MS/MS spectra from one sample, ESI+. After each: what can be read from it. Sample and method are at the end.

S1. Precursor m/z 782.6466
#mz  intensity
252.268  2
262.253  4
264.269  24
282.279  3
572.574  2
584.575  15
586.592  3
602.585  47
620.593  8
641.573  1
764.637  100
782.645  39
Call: Composition C46H88NO8+; not identified further. RT 7.4 min.
Peak formulas, by exact mass: m/z 782.645 C46H88NO8+ (precursor); m/z 764.637 C46H86NO7+ (H2O lost); m/z 620.593 C40H78NO3+; m/z 602.585 C40H76NO2+; m/z 584.575 C40H74NO+; m/z 264.269 C18H34N+

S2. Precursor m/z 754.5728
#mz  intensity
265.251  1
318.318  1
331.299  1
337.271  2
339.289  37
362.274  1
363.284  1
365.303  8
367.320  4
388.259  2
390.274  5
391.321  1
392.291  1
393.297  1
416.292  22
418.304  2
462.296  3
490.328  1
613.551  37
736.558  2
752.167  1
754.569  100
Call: [M+H]+ of PE O-38:4, C43H80NO7P. RT 7.4 min.
Peak formulas, by exact mass: m/z 754.569 C43H81NO7P+ (precursor); m/z 462.296 C23H45NO6P+; m/z 416.292 C22H43NO4P+; m/z 390.274 C20H41NO4P+; m/z 388.259 C20H39NO4P+; m/z 367.320 C23H43O3+; m/z 365.303 C23H41O3+; m/z 339.289 C21H39O3+; m/z 337.271 C21H37O3+

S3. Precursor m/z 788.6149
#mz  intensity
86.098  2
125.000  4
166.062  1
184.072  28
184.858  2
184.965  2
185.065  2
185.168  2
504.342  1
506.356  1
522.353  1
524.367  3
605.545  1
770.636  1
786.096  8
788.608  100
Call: Level 3: PC 36:1 | C44H86NO8P | [M+H]+. Sum composition; the individual chains are not resolved. RT 7.4 min.
Peak formulas, by exact mass: m/z 788.608 C44H87NO8P+ (precursor); m/z 524.367 C26H55NO7P+; m/z 504.342 C26H51NO6P+; m/z 184.072 C5H15NO4P+; m/z 125.000 C2H6O4P+

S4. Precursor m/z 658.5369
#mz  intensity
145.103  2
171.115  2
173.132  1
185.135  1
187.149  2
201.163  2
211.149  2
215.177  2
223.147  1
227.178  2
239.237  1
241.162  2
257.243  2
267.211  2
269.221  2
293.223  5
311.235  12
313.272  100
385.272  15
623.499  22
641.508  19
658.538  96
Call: diacylglycerol; DG 16:0_22:6; C41H68O5; [M+NH4]+. Double-bond positions are not determined. RT 7.4 min.
Peak formulas, by exact mass: m/z 658.538 C41H72NO5+ (precursor); m/z 623.499 C41H67O4+ (H2O + NH3 lost); m/z 385.272 C25H37O3+; m/z 313.272 C19H37O3+; m/z 311.235 C22H31O+

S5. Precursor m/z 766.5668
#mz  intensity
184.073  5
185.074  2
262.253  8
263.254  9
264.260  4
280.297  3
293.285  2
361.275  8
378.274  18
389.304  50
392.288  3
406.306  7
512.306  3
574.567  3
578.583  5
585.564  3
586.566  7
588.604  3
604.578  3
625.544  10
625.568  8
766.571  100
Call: Composition C44H81NO7P+; not identified further. RT 7.4 min.
Peak formulas, by exact mass: m/z 766.571 C44H81NO7P+ (precursor); m/z 625.568 C39H78O3P+; m/z 588.604 C40H78NO+; m/z 585.564 C40H73O2+; m/z 578.583 C38H76NO2+; m/z 406.306 C21H45NO4P+; m/z 389.304 C25H41O3+; m/z 378.274 C19H41NO4P+; m/z 361.275 C23H37O3+; m/z 293.285 C20H37O+; m/z 262.253 C18H32N+; m/z 184.073 C5H15NO4P+

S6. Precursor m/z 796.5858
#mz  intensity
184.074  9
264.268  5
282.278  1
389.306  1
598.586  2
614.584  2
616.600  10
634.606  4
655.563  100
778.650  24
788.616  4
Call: Composition C45H83NO8P+; not identified further. Likely class: Glycerophospholipids. RT 7.4 min.
Peak formulas, by exact mass: m/z 655.563 C43H75O4+; m/z 616.600 C41H78NO2+; m/z 264.268 C18H34N+; m/z 184.074 C5H15NO4P+

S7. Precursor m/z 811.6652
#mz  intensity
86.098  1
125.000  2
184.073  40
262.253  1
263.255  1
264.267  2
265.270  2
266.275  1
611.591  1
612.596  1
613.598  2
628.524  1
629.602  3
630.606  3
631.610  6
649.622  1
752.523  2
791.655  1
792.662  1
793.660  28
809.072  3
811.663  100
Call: sphingomyelin; SM 42:3;O2; C47H91N2O6P; [M+H]+. Sum composition; the individual chains are not resolved. RT 7.4 min.
Peak formulas, by exact mass: m/z 811.663 C47H92N2O6P+ (precursor); m/z 793.660 C47H90N2O5P+ (H2O lost); m/z 264.267 C18H34N+; m/z 184.073 C5H15NO4P+; m/z 125.000 C2H6O4P+

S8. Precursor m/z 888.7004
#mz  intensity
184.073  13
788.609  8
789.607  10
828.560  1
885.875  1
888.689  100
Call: No annotation. RT 7.4 min.

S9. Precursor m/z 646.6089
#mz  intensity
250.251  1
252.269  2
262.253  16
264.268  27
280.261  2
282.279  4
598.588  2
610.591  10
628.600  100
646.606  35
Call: Ion C42H80NO3+, likely [M+H]+ of C42H79NO3; structure open. RT 7.5 min.
Peak formulas, by exact mass: m/z 646.606 C42H80NO3+ (precursor); m/z 628.600 C42H78NO2+ (H2O lost); m/z 610.591 C42H76NO+ (2 H2O lost); m/z 264.268 C18H34N+; m/z 262.253 C18H32N+

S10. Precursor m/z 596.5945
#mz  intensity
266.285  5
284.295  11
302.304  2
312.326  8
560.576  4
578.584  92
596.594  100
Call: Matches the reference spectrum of Cer 38:0;O2: C38H77NO3, ion [M+H]+. RT 7.5 min.
Peak formulas, by exact mass: m/z 596.594 C38H78NO3+ (precursor); m/z 578.584 C38H76NO2+ (H2O lost); m/z 560.576 C38H74NO+ (2 H2O lost); m/z 312.326 C20H42NO+; m/z 302.304 C18H40NO2+; m/z 284.295 C18H38NO+; m/z 266.285 C18H36N+

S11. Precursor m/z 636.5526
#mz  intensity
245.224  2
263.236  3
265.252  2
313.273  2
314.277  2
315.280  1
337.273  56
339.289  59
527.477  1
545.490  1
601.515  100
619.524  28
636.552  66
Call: DG 18:1_18:2, C39H70O5, [M+NH4]+; diacylglycerol by its class-specific fragments. Double-bond positions are not determined. RT 7.6 min.
Peak formulas, by exact mass: m/z 636.552 C39H74NO5+ (precursor); m/z 601.515 C39H69O4+ (H2O + NH3 lost); m/z 339.289 C21H39O3+; m/z 337.273 C21H37O3+

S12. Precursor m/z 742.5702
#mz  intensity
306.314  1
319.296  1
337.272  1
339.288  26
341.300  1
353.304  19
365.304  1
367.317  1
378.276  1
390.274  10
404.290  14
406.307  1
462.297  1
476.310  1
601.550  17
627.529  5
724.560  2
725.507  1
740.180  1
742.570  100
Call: Ion C42H81NO7P+, likely [M+H]+ of C42H80NO7P; structure open. RT 7.6 min.
Peak formulas, by exact mass: m/z 742.570 C42H81NO7P+ (precursor); m/z 724.560 C42H79NO6P+ (H2O lost); m/z 462.297 C23H45NO6P+; m/z 404.290 C21H43NO4P+; m/z 390.274 C20H41NO4P+; m/z 365.304 C23H41O3+; m/z 353.304 C22H41O3+; m/z 339.288 C21H39O3+

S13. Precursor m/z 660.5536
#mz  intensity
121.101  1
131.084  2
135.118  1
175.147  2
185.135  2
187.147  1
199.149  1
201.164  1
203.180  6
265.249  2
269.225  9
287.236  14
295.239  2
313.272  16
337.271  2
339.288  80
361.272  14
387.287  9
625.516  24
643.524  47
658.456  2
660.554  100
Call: diacylglycerol; DG 38:5; C41H70O5; [M+NH4]+. Sum composition; the individual chains are not resolved. RT 7.6 min.
Peak formulas, by exact mass: m/z 660.554 C41H74NO5+ (precursor); m/z 625.516 C41H69O4+ (H2O + NH3 lost); m/z 387.287 C25H39O3+; m/z 361.272 C23H37O3+; m/z 339.288 C21H39O3+; m/z 313.272 C19H37O3+; m/z 287.236 C20H31O+; m/z 269.225 C20H29+; m/z 203.180 C15H23+

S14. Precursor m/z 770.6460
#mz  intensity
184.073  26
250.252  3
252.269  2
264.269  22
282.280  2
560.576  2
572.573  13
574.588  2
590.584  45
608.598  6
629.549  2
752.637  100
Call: Ion C45H88NO8+, likely [M+H]+ of C45H87NO8; structure open. RT 7.6 min.
Peak formulas, by exact mass: m/z 752.637 C45H86NO7+ (H2O lost); m/z 608.598 C39H78NO3+; m/z 590.584 C39H76NO2+; m/z 572.573 C39H74NO+; m/z 264.269 C18H34N+; m/z 184.073 C9H12O4+•

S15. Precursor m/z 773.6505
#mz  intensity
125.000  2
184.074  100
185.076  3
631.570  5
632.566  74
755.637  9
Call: [M+H]+ of SM 39:1;O2, C44H89N2O6P (rule-based lipid annotation). RT 7.6 min.
Peak formulas, by exact mass: m/z 184.074 C5H15NO4P+

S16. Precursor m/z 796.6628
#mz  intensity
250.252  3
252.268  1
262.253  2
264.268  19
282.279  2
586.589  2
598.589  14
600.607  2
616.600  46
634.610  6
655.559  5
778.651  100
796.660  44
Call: Ion C47H90NO8+, likely [M+H]+ of C47H89NO8; structure open. RT 7.6 min.
Peak formulas, by exact mass: m/z 796.660 C47H90NO8+ (precursor); m/z 778.651 C47H88NO7+ (H2O lost); m/z 634.610 C41H80NO3+; m/z 616.600 C41H78NO2+; m/z 264.268 C18H34N+

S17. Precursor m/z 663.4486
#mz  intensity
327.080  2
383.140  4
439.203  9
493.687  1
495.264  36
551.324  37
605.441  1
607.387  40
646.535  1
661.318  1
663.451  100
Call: [M+H]+, C42H63O4P, CC(C)(C)c1ccc(OP(=O)(Oc2ccc(C(C)(C)C)cc2C(C)(C)C)Oc2ccc(C(C)(C)C)cc2C(C)(C)C)c(C(C)(C)C)c1, Tris(2,4-di-tert-butylphenyl)phosphate [level 2] Regioisomers cannot be ruled out by MS2. RT 7.6 min.
Peak formulas, by exact mass: m/z 663.451 C42H64O4P+ (precursor); m/z 607.387 C38H56O4P+ (C4H8 lost); m/z 495.264 C30H40O4P+; m/z 439.203 C26H32O4P+; m/z 383.140 C22H24O4P+

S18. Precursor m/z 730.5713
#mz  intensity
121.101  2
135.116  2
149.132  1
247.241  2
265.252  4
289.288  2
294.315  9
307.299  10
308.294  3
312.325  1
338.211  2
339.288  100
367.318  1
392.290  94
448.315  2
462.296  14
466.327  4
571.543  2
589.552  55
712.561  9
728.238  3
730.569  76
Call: Ion C41H81NO7P+, likely [M+H]+ of C41H80NO7P; structure open. Likely class: Glycerophospholipids. RT 7.6 min.
Peak formulas, by exact mass: m/z 730.569 C41H81NO7P+ (precursor); m/z 712.561 C41H79NO6P+ (H2O lost); m/z 589.552 C39H73O3+; m/z 466.327 C23H49NO6P+; m/z 462.296 C23H45NO6P+; m/z 392.290 C20H43NO4P+; m/z 339.288 C21H39O3+; m/z 307.299 C21H39O+; m/z 294.315 C20H40N+; m/z 265.252 C18H33O+

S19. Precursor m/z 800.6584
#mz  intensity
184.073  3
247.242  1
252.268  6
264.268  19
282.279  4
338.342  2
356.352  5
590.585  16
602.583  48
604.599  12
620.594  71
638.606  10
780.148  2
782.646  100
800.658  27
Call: Ion C46H90NO9+, likely [M+H]+ of C46H89NO9; structure open. RT 7.7 min.
Peak formulas, by exact mass: m/z 800.658 C46H90NO9+ (precursor); m/z 782.646 C46H88NO8+ (H2O lost); m/z 638.606 C40H80NO4+; m/z 620.594 C40H78NO3+; m/z 604.599 C40H78NO2+; m/z 602.583 C40H76NO2+; m/z 590.585 C39H76NO2+; m/z 356.352 C22H46NO2+; m/z 282.279 C18H36NO+; m/z 264.268 C18H34N+; m/z 252.268 C17H34N+

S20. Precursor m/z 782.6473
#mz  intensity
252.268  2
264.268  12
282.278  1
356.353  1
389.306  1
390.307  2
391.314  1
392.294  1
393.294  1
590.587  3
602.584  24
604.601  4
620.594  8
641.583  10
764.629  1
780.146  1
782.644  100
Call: hexosylceramide; HexCer 18:1;O2/22:1; C46H87NO8; [M+H]+. May be an in-source fragment of S19. RT 7.7 min.
Peak formulas, by exact mass: m/z 782.644 C46H88NO8+ (precursor); m/z 641.583 C43H77O3+; m/z 620.594 C40H78NO3+; m/z 604.601 C40H78NO2+; m/z 602.584 C40H76NO2+; m/z 590.587 C39H76NO2+; m/z 389.306 C25H41O3+; m/z 264.268 C18H34N+; m/z 252.268 C17H34N+

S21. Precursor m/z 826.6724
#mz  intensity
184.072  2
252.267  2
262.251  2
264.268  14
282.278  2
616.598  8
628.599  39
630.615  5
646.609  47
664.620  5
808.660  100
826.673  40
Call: Ion C48H92NO9+, likely [M+H]+ of C48H91NO9; structure open. RT 7.7 min.
Peak formulas, by exact mass: m/z 826.673 C48H92NO9+ (precursor); m/z 808.660 C48H90NO8+ (H2O lost); m/z 664.620 C42H82NO4+; m/z 646.609 C42H80NO3+; m/z 630.615 C42H80NO2+; m/z 264.268 C18H34N+

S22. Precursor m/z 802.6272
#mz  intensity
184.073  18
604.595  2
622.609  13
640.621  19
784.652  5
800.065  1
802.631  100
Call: PC 37:1, C45H88NO8P, [M+H]+; phosphatidylcholine by its class-specific fragments. RT 7.8 min.
Peak formulas, by exact mass: m/z 802.631 C45H89NO8P+ (precursor); m/z 640.621 C40H82NO4+; m/z 184.073 C5H15NO4P+

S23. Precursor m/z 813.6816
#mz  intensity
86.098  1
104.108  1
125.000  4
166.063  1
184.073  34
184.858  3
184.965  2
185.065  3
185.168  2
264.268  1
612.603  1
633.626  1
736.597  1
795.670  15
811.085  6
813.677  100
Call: Level 3: SM 42:2;O2 | C47H93N2O6P | [M+H]+. RT 7.8 min.
Peak formulas, by exact mass: m/z 813.677 C47H94N2O6P+ (precursor); m/z 795.670 C47H92N2O5P+ (H2O lost); m/z 184.073 C5H15NO4P+; m/z 125.000 C2H6O4P+

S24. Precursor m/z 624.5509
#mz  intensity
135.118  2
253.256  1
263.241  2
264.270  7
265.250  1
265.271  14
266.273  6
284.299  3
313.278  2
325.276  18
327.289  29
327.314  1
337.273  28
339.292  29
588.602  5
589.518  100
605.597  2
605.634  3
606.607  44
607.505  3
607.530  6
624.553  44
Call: Composition C38H74NO5+; not identified further. RT 7.8 min.
Peak formulas, by exact mass: m/z 624.553 C38H74NO5+ (precursor); m/z 607.530 C38H71O5+ (NH3 lost); m/z 589.518 C38H69O4+ (H2O + NH3 lost); m/z 339.292 C24H37N+•; m/z 337.273 C21H37O3+; m/z 327.289 C20H39O3+; m/z 264.270 C18H34N+

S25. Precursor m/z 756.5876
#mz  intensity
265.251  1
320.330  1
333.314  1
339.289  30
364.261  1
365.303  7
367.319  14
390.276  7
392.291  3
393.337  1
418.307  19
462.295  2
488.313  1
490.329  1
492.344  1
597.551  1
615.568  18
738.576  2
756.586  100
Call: Ion C43H83NO7P+, likely [M+H]+ of C43H82NO7P; structure open. RT 7.8 min.
Peak formulas, by exact mass: m/z 756.586 C43H83NO7P+ (precursor); m/z 738.576 C43H81NO6P+ (H2O lost); m/z 615.568 C41H75O3+; m/z 462.295 C23H45NO6P+; m/z 418.307 C22H45NO4P+; m/z 393.337 C25H45O3+; m/z 392.291 C20H43NO4P+; m/z 390.276 C20H41NO4P+; m/z 367.319 C23H43O3+; m/z 365.303 C23H41O3+; m/z 339.289 C21H39O3+

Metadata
Species: Mus musculus
Study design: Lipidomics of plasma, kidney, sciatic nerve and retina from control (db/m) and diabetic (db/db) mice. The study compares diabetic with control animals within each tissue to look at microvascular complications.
Genotype: db/db
Enos background: +/+
Material: sciatic nerve
Health: diabetic
Project: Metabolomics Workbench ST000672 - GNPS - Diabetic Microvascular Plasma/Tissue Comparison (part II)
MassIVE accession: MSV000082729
